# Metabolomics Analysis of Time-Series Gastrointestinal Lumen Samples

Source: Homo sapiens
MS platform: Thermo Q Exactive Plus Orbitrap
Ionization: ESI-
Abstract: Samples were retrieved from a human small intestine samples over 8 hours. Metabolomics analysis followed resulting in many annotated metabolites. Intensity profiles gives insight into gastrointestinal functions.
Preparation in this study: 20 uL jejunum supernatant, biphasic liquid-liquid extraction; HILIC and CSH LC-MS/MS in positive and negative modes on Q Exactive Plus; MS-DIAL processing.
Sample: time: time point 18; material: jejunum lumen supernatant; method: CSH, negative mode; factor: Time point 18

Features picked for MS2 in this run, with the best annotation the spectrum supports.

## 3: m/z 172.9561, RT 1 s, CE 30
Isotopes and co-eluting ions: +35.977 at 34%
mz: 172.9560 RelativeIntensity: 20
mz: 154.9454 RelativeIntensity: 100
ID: The ion is C7H3Cl2O-. May be an in-source fragment. (p = 0.96)

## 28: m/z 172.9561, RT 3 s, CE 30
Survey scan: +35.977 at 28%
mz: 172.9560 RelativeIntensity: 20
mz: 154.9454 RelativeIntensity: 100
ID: The ion is C7H3Cl2O-. May be an in-source fragment. (p = 0.96)

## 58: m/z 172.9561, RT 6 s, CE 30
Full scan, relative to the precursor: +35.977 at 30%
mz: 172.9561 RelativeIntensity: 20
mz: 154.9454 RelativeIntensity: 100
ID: The ion is C7H3Cl2O-. May be an in-source fragment. (p = 0.95)

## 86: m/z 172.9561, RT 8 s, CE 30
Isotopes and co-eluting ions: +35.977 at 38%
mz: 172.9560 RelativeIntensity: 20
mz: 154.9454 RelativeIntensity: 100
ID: The ion is C7H3Cl2O-. May be an in-source fragment. (p = 0.92)

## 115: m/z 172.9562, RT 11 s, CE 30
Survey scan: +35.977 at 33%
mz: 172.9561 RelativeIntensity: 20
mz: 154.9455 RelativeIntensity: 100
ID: The ion is C7H3Cl2O-. May be an in-source fragment. (p = 0.92)

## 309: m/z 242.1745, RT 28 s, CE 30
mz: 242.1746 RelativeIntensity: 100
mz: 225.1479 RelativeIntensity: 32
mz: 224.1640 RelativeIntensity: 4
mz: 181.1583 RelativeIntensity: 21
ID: Ion C13H24NO3-, likely [M-H]- of C13H25NO3; structure open. Class: Fatty Acyls. (p = 1.00).
Possible structures for C13H25NO3 [M-H]- (probability): 13-amino-13-oxotridecanoic acid, NC(=O)CCCCCCCCCCCC(=O)O (in silico) 0.17; other 0.83
Fragment ions: 242.1746 = C13H24NO3- (precursor); 225.1479 = C13H21O3- loss of NH3; 224.1640 = C13H22NO2- loss of H2O; 181.1583 = C12H21O- loss of CH3NO2

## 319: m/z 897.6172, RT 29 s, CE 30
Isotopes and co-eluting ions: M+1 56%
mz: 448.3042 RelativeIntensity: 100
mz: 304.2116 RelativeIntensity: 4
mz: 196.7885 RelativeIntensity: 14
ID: The ion is C52H85N2O10-. Class: Steroids and steroid derivatives. Another ion of the same compound would help confirm this. (p = 0.98).
Fragment ions: 448.3042 = C26H42NO5-; 304.2116 = C15H30NO5-

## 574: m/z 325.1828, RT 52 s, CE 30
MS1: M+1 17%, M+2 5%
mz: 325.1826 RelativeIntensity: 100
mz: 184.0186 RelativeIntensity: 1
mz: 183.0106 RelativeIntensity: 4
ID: Ion C18H29O3S-, likely [M-H]- of C18H30O3S; structure open. Class: Benzene and substituted derivatives. (p = 0.99).
Possible structures for C18H30O3S [M-H]- (probability): 4-dodecan-3-ylbenzenesulfonic acid, CCCCCCCCCC(CC)c1ccc(S(=O)(=O)O)cc1 0.17; 4-dodecan-6-ylbenzenesulfonic acid, CCCCCCC(CCCCC)c1ccc(S(=O)(=O)O)cc1 0.12; 4-dodecan-2-ylbenzenesulfonic acid, CCCCCCCCCCC(C)c1ccc(S(=O)(=O)O)cc1 0.06; Dodecylbenzenesulfonic acid, CCCCCCCCCCCCc1ccc(S(=O)(=O)O)cc1 0.05; other 0.60
Fragment ions: 325.1826 = C18H29O3S- (precursor); 184.0186 = C8H8O3S-•; 183.0106 = C8H7O3S-

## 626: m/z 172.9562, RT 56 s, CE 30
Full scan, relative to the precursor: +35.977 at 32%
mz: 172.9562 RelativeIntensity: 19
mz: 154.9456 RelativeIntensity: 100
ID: The ion is C7H3Cl2O-. May be an in-source fragment. (p = 0.92)

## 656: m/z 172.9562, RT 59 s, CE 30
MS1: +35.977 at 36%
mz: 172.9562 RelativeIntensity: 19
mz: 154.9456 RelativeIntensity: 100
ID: The ion is C7H3Cl2O-. May be an in-source fragment. (p = 0.92)

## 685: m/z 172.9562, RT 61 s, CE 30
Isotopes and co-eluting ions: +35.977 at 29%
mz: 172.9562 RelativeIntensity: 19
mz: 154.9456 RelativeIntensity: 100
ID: The ion is C7H3Cl2O-. May be an in-source fragment. (p = 0.97)

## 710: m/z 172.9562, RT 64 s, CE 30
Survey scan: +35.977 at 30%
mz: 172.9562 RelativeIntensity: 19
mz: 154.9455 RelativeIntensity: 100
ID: The ion is C7H3Cl2O-. May be an in-source fragment. (p = 0.97)

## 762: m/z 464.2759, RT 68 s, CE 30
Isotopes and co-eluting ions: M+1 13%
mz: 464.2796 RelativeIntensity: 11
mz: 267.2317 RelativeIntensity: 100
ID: Lipid: LPE 17:1 (C22H44NO7P, [M-H]-).
Fragment ions: 464.2796 = C22H43NO7P- (precursor); 267.2317 = C17H31O2-

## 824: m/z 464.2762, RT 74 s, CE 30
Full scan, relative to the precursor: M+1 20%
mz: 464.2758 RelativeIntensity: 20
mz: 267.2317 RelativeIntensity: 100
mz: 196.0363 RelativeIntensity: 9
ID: lysophosphatidylethanolamine; LPE 17:1; C22H44NO7P; [M-H]-.
Fragment ions: 464.2758 = C22H43NO7P- (precursor); 267.2317 = C17H31O2-; 196.0363 = C5H11NO5P-

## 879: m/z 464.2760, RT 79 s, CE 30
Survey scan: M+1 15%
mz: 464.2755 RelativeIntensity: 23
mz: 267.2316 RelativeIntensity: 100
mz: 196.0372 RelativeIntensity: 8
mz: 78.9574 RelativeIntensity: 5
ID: Level 3: LPE 17:1 | C22H44NO7P | [M-H]-.
Fragment ions: 464.2755 = C22H43NO7P- (precursor); 267.2316 = C17H31O2-; 196.0372 = C5H11NO5P-

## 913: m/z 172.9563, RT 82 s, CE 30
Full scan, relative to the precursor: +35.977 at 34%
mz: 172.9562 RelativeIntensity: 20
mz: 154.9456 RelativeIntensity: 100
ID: The ion is C7H3Cl2O-. May be an in-source fragment. (p = 0.96)

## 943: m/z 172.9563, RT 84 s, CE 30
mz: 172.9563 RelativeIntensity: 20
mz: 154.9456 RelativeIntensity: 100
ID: The ion is C7H3Cl2O-. May be an in-source fragment. (p = 0.96)

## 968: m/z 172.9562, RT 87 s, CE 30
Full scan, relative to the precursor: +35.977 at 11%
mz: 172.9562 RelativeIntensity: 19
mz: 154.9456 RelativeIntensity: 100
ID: The ion is C7H3Cl2O-. May be an in-source fragment. (p = 0.96)

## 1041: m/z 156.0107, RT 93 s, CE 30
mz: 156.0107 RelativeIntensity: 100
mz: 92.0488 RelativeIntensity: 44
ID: No annotation.

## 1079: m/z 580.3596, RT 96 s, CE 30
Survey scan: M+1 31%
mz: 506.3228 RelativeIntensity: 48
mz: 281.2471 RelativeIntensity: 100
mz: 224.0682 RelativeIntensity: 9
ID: The ion is C28H55NO9P-. Class: Glycerophospholipids. (p = 1.00).
Fragment ions: 506.3228 = C25H49NO7P- loss of C3H6O2; 281.2471 = C18H33O2-; 224.0682 = C7H15NO5P-

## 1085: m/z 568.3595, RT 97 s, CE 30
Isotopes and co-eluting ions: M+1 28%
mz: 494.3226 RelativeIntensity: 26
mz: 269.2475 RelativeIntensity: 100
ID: The ion is C27H55NO9P-. (p = 0.92).
Fragment ions: 494.3226 = C24H49NO7P- loss of C3H6O2; 269.2475 = C17H33O2-

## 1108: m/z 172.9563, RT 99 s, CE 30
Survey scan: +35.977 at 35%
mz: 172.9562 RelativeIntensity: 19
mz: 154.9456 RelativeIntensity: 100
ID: The ion is C7H3Cl2O-. May be an in-source fragment. (p = 0.97)

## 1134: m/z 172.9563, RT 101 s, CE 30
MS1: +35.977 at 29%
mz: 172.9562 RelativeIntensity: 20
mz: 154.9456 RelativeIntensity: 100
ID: The ion is C7H3Cl2O-. May be an in-source fragment. (p = 0.97)

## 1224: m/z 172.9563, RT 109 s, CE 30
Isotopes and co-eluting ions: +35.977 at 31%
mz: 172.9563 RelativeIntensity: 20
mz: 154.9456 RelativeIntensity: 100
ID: The ion is C7H3Cl2O-. May be an in-source fragment. (p = 0.92)

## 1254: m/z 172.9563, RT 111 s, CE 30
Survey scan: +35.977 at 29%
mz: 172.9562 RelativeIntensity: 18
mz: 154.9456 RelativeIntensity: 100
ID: The ion is C7H3Cl2O-. May be an in-source fragment. (p = 0.92)

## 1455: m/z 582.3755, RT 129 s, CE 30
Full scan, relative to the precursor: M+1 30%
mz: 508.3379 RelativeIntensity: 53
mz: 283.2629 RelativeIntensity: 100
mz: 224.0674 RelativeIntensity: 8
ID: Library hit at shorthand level: LPC 18:0 | C26H54NO7P | [M+CH3COO]-. Compound class: lysophosphatidylcholine.
Fragment ions: 508.3379 = C25H51NO7P- loss of C3H6O2; 283.2629 = C18H35O2-; 224.0674 = C7H15NO5P-

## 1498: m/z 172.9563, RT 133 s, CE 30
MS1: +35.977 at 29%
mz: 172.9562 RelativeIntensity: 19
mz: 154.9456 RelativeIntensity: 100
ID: The ion is C7H3Cl2O-. May be an in-source fragment. (p = 0.96)

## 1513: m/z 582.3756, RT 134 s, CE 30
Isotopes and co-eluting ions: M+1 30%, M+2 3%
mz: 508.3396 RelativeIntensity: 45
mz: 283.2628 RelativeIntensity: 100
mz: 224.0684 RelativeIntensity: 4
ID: The ion is C28H57NO9P-. Class: Glycerophospholipids. (p = 1.00).
Fragment ions: 508.3396 = C25H51NO7P- loss of C3H6O2; 283.2628 = C18H35O2-; 224.0684 = C7H15NO5P-

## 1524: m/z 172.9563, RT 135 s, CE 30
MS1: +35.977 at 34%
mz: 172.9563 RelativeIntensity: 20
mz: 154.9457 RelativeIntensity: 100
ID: The ion is C7H3Cl2O-. May be an in-source fragment. (p = 0.96)

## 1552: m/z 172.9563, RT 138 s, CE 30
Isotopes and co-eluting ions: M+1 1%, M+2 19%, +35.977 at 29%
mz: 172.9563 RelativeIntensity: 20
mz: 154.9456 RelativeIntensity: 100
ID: The ion is C7H3Cl2O-. May be an in-source fragment. (p = 0.96)
